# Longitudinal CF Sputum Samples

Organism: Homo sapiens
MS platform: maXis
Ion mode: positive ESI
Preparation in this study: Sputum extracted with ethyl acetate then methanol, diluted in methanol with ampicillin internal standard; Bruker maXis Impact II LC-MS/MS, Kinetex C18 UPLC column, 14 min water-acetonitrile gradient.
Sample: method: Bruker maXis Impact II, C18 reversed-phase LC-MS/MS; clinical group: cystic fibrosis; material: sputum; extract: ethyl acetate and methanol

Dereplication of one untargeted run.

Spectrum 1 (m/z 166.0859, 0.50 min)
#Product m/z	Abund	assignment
77.039	14	C6H5+ (loss of C3H7NO2)
91.054	23	C7H7+ (loss of C2H5NO2)
92.057	3
93.070	3	C7H9+ (loss of C2H3NO2)
102.046	8
103.054	100	C8H7+ (loss of CH5NO2)
104.057	12
118.065	7	C8H8N+ (loss of CH4O2)
119.072	3
120.080	26	C8H10N+ (loss of CH2O2)
121.084	2
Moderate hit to Phenylalanine, NC(Cc1ccccc1)C(=O)O; C9H11NO2 as [M+H]+. The formula is firmer than the structure.

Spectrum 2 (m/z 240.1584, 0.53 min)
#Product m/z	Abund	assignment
91.054	32	C7H7+ benzyl/tropylium
93.070	8	C7H9+ (loss of C6H13NO3)
103.053	17	C8H7+ (loss of C5H15NO3)
118.065	13	C8H8N+ (loss of C5H14O3)
120.081	26	C8H10N+ (loss of C5H12O3)
121.064	58	C8H9O+ (loss of C5H13NO2)
122.068	7
130.064	45	C9H8N+ (loss of C4H14O3)
131.050	12
131.069	7
133.052	45
134.056	8
148.075	100
149.078	13
Putatively Salbutamol (C13H21NO3, [M+H]+): CC(C)(C)NCC(O)c1ccc(O)c(CO)c1

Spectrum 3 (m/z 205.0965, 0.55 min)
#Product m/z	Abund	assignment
91.055	29	C7H7+ (loss of C4H6N2O2)
115.054	60	C9H7+ (loss of C2H6N2O2)
116.058	15
117.057	51	C8H7N+•
118.065	100	C8H8N+ (loss of C3H5NO2)
119.068	9
130.065	32	C9H8N+ indolylmethyl (quinolinium)
131.067	5
132.080	17	C9H10N+ (loss of C2H3NO2)
142.065	36	C10H8N+ (loss of CH5NO2)
143.072	68	C10H9N+•
144.078	22
146.060	13	C9H8NO+ (loss of C2H5NO)
170.060	5	C11H8NO+ (loss of H2O + NH3)
[M+H]+, C11H12N2O2, NC(Cc1c[nH]c2ccccc12)C(=O)O, Tryptophan [level 2]

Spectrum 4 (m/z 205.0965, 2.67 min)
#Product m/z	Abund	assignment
91.055	28	C7H7+ (loss of C4H6N2O2)
103.056	7
115.054	86	C9H7+ (loss of C2H6N2O2)
116.060	16
117.058	58
118.064	100	C8H8N+ (loss of C3H5NO2)
119.069	8
130.064	44	C9H8N+ indolylmethyl (quinolinium)
131.072	9
132.080	10	C9H10N+ (loss of C2H3NO2)
142.065	36	C10H8N+ (loss of CH5NO2)
143.072	76	C10H9N+•
144.079	19	C10H10N+ (loss of CH3NO2)
146.060	16	C9H8NO+ (loss of C2H5NO)
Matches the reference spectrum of Tryptophan. Formula C11H12N2O2, ion [M+H]+, structure NC(Cc1c[nH]c2ccccc12)C(=O)O.

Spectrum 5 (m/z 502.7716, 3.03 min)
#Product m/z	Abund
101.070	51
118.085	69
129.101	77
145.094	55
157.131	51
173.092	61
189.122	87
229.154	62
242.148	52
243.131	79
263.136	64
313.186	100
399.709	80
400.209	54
No confident match or formula.

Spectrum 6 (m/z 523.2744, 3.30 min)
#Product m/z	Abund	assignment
136.075	33	C8H10NO+
143.117	31	C7H15N2O+
171.112	26	C8H15N2O2+
182.079	24
185.164	49	C10H21N2O+
201.121	30
203.101	35	C8H15N2O4+
213.159	47	C11H21N2O2+
215.138	25	C10H19N2O3+
243.133	27	C11H19N2O4+
260.106	36	C18H14NO+
293.111	100
311.124	24
523.278	28	precursor
Ion C25H39N4O8+, likely [M+H]+ of C25H38N4O8; structure open. Estimated probability 0.96.

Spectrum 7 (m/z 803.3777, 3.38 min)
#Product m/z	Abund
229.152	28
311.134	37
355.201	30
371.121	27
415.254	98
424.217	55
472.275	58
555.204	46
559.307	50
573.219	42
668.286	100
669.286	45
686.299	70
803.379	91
Not annotated.

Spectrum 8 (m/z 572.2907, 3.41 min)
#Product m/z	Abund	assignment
136.074	3
155.079	3
181.061	4
199.070	9	C8H11N2O4+
213.088	3
217.081	12	C8H13N2O5+
227.066	11	C9H11N2O5+
229.154	100	C11H21N2O3+
230.157	12
231.161	3
243.132	2
245.076	28	C9H13N2O6+
246.081	4
298.141	2
Ion formula C25H42N5O10+; adduct and structure open. Estimated probability 0.99.

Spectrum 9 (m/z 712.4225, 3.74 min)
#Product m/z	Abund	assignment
155.079	8
256.131	5
284.123	48
285.125	9
300.158	4
369.212	11
397.207	31
398.213	5
468.247	5
486.255	100	C21H36N5O8+
487.258	24
510.292	6
623.372	4
712.423	8	precursor
Ion C33H58N7O10+, likely [M+H]+ of C33H57N7O10; structure open. Estimated probability 0.93.

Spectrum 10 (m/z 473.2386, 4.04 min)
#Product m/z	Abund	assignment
86.096	8	C5H12N+
120.081	44	C8H10N+
159.093	5
169.134	7
183.110	7
186.090	5	C12H12NO+
200.138	25	C9H18N3O2+
201.123	18	C9H17N2O3+
215.139	100	C10H19N2O3+
216.141	12
229.117	7	C10H17N2O4+
229.151	4
231.111	22	C13H15N2O2+
263.137	5
Ion C24H33N4O6+, likely [M+H]+ of C24H32N4O6; structure open. Estimated probability 0.91.
Candidates, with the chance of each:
CC(C)C(NC(=O)C1CCCN1C(=O)C(Cc1ccccc1)NC(=O)C1CCC(=O)N1)C(=O)O as [M+H]+ (in silico): 17%
CC(C)C(NC(=O)C1CCCN1C(=O)C(Cc1ccccc1)NC(=O)C(N)CCC(=O)O)C(=O)O as [M+H-H2O]+ (in silico): 3%
something else: 80%

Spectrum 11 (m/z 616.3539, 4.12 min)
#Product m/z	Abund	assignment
120.079	11	C8H10N+
129.101	13	C6H13N2O+
136.076	6	C8H10NO+
159.093	9
187.143	9	C9H19N2O2+
197.128	15	C10H17N2O2+
215.139	53	C10H19N2O3+
225.122	16	C11H17N2O3+
243.133	100	C11H19N2O4+
244.138	15
261.143	10	C11H21N2O5+
315.167	11
338.203	8	C12H28N5O6+
356.216	13	C17H30N3O5+
Ion C28H50N5O10+, likely [M+H]+ of C28H49N5O10; structure open. Estimated probability 0.94.

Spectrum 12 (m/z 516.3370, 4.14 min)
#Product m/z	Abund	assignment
86.097	43	C5H12N+
120.080	20	C8H10N+
127.087	27	C6H11N2O+
129.101	19	C6H13N2O+
132.101	27	C6H14NO2+
136.078	18
143.117	100	C7H15N2O+
159.092	18	C10H11N2+
171.112	48	C8H15N2O2+
187.144	52	C9H19N2O2+
215.138	73	C10H19N2O3+
233.148	68	C10H21N2O4+
243.135	18
284.199	25
Ion C24H46N5O7+, likely [M+H]+ of C24H45N5O7; structure open. Estimated probability 0.95.

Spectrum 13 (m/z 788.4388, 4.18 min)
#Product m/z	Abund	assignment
173.092	23	C7H13N2O3+
243.133	26	C11H19N2O4+
302.133	100	C12H20N3O6+
303.136	12
374.226	12
387.223	18
415.216	74
416.219	18
500.306	13
528.299	40
544.261	13
657.341	34	C29H49N6O11+ (loss of C6H13NO2)
658.344	15
788.439	38	precursor
Ion C35H62N7O13+, likely [M+H]+ of C35H61N7O13; structure open. Estimated probability 0.94.

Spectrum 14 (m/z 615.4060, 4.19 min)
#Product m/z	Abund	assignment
86.097	30	C5H12N+
129.103	97	C6H13N2O+
197.127	12	C10H17N2O2+
215.140	17	C13H17N3+•
225.123	81	C11H17N2O3+
242.186	53	C12H24N3O2+
243.133	100	C11H19N2O4+
243.183	14
244.135	14
260.196	74	C12H26N3O3+
261.201	13
356.218	35	C17H30N3O5+
373.279	28	C18H37N4O4+
615.408	79	precursor
Ion C29H55N6O8+, likely [M+H]+ of C29H54N6O8; structure open. Estimated probability 0.93.

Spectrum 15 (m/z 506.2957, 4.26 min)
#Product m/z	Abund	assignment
86.097	26	C5H12N+
120.081	34	C8H10N+
155.118	17	C8H15N2O+
159.089	9
166.085	9
183.112	28	C9H15N2O2+
200.139	100	C9H18N3O2+
201.123	34	C9H17N2O3+
228.132	19
229.115	9
279.167	13
282.182	9
329.143	10
341.217	13	C16H29N4O4+ (loss of C9H11NO2)
Ion C25H40N5O6+, likely [M+H]+ of C25H39N5O6; structure open. Estimated probability 0.96.

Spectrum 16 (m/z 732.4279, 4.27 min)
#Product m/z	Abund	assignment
120.080	21	C8H10N+
171.112	13	C8H15N2O2+
185.092	21	C8H13N2O3+
231.170	9	C11H23N2O3+
280.165	21	C14H22N3O3+
298.176	22
318.182	15
415.254	100	C19H35N4O6+
416.257	23
562.322	33	C28H44N5O7+ (loss of C8H14N2O2)
563.329	11
597.337	13	C31H45N6O6+ (loss of C5H13NO3)
615.346	10	C31H47N6O7+ (loss of C5H11NO2)
732.427	12	precursor
Ion C36H58N7O9+, likely [M+H]+ of C36H57N7O9; structure open. Estimated probability 0.92.

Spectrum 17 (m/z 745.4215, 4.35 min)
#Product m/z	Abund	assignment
215.140	32
272.175	100	C16H22N3O+
273.179	21
287.172	28
297.154	36
300.170	27	C17H22N3O2+
315.163	50	C12H27O9+
316.170	22
446.259	27	C19H36N5O7+
483.234	40
501.240	29	C19H33N8O8+
502.249	19	C21H36N5O9+
614.327	27	C30H44N7O7+ (loss of C6H13NO2)
745.419	81	precursor
Ion C36H57N8O9+, likely [M+H]+ of C36H56N8O9; structure open. Estimated probability 0.90.

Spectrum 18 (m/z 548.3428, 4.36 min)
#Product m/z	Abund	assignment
86.097	18	C5H12N+
120.080	12	C8H10N+
143.118	41	C7H15N2O+
159.090	8
166.086	28	C9H12NO2+
171.112	20	C8H15N2O2+
185.164	83	C10H21N2O+
213.159	61	C11H21N2O2+
214.165	11
270.180	100	C13H24N3O3+
271.183	11
279.170	12	C15H23N2O3+
355.269	16	C18H35N4O3+ (loss of C10H11NO3)
383.261	6
Ion C28H46N5O6+, likely [M+H]+ of C28H45N5O6; structure open. Estimated probability 0.99.

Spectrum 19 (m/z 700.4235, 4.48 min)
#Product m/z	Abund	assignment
120.081	15	C8H10N+
201.124	36
215.139	17	C10H19N2O3+
229.118	100	C10H17N2O4+
230.120	14
242.148	72	C11H20N3O3+
341.216	32	C15H33O8+
342.201	62	C16H28N3O5+
343.203	16
355.230	20	C16H35O8+
359.225	39	C11H31N6O7+
470.260	70	C21H36N5O7+
583.344	27
584.350	21
Ion formula C32H58N7O10+; adduct and structure open. Estimated probability 0.96.

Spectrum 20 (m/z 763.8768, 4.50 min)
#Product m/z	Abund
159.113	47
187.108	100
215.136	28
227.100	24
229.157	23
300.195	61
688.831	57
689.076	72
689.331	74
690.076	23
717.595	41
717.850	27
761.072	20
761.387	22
No confident match or formula.

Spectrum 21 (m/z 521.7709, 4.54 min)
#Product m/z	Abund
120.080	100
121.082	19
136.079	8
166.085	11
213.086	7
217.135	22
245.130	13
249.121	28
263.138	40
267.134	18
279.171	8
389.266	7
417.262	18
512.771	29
No annotation.

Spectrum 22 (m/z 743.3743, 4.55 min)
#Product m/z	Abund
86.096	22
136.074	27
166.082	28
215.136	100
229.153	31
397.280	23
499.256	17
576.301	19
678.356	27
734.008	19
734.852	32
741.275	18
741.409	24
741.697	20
No confident match or formula.

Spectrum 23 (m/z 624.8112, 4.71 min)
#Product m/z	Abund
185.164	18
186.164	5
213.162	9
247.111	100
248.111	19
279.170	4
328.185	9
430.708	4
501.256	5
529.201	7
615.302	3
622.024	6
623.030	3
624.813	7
Not annotated.

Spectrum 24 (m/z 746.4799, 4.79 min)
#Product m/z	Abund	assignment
120.078	12
159.087	10	C5H11N4O2+
185.127	34	C9H17N2O2+
213.160	14
227.173	17
237.123	13	C12H17N2O3+
284.197	100
285.195	14	C18H25N2O+
369.279	9	C25H37O2+
397.279	76
398.285	17
440.323	10
510.363	38	C26H48N5O5+
581.401	16
Ion C38H64N7O8+, likely [M+H]+ of C38H63N7O8; structure open. Likely class: Polypeptides. Estimated probability 0.93.

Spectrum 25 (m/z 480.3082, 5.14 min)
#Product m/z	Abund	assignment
97.113	13
107.085	13	C8H11+
109.100	16	C8H13+
135.115	13	C10H15+
159.081	12	C11H11O+
166.071	9
197.119	11	C14H15N+•
201.042	10
308.297	13
337.275	20
339.287	100	C21H39O3+ (loss of C2H8NO4P)
340.291	22
357.247	10
436.267	11
lysophosphatidylethanolamine; LPE 18:1; C23H46NO7P; [M+H]+.

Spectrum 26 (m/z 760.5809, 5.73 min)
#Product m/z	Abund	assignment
168.068	6
184.073	100
185.074	16
274.092	15
292.098	7
332.129	5
366.138	7
494.864	6
520.504	11
524.622	5
577.520	7
578.514	7	C36H68NO4+ (loss of C6H15O4P)
749.738	5
760.582	57	precursor
Lipid: PC 34:1 (C42H82NO8P, [M+H]+). Only the total of carbons and double bonds is known.

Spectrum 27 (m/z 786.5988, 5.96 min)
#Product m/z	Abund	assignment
84.050	2
129.100	3
136.077	2
184.073	100
185.075	7
185.130	3
247.238	2
265.252	2
352.280	7
603.533	32	C39H71O4+ (loss of C5H14NO4P)
604.534	9
605.550	51
606.563	6
621.333	2
[M+H]+ of PC 36:2, C44H84NO8P (rule-based lipid annotation). Sum composition; the individual chains are not resolved.

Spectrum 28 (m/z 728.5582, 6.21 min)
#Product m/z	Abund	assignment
121.101	12	C9H13+
135.121	8
184.071	49
289.289	10
337.272	61	C21H37O3+
338.284	9	C24H36N+
339.288	100	C21H39O3+
361.271	11
362.281	8	C19H41NO3P+
392.286	8
393.293	8
437.193	18
587.546	9
588.545	9	C35H75NO3P+ (loss of C6H4O4)
Ion formula C41H79NO7P+; adduct and structure open. Estimated probability 0.98.

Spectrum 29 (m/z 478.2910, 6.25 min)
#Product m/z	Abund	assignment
93.072	8
95.084	22	C7H11+
105.070	9	C8H9+
109.101	18	C8H13+
119.086	9	C9H11+
135.115	18
153.127	13	C10H17O+
179.145	7
247.242	7	C18H31+
306.278	8	C20H36NO+ (loss of C3H9O6P)
337.272	100	C21H37O3+ (loss of C2H8NO4P)
338.273	18
339.289	54	C21H39O3+ (loss of C2H6NO4P)
340.292	13
[M+H]+ of LPE 18:2, C23H44NO7P (rule-based lipid annotation). Double-bond position and branching are not determined.

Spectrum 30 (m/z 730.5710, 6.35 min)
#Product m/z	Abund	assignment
184.073	100
185.076	5
265.246	5
307.296	11
337.270	25
338.280	8	C17H41NO3P+
339.289	71	C21H39O3+
340.294	21
392.288	14
393.296	6
467.334	4
587.532	7
589.559	12
590.552	8
Ion formula C41H81NO7P+; adduct and structure open. Likely class: Glycerophospholipids. Estimated probability 1.00.
